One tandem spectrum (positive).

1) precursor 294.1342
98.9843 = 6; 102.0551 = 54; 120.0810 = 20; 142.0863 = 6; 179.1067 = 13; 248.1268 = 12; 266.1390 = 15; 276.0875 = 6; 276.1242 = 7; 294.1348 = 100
Peaks explained: 276.1242 C15H18NO4+, 266.1390 C14H20NO4+, 179.1067 C11H15O2+, 142.0863 C7H12NO2+, 120.0810 C8H10N+, 102.0551 C4H8NO2+. Ion C15H20NO5+, likely [M+H]+ of C15H19NO5; structure open. Estimated probability 0.81. Observed at 2.7 min.

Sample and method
Source given for the study: environmental samples
Instrument: Q Exactive
Preparation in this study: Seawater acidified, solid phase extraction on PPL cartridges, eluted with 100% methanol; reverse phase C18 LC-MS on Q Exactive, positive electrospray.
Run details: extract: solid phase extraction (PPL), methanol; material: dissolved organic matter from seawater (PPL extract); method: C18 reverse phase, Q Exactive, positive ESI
Study: Lab ETNP 2017 and 2018
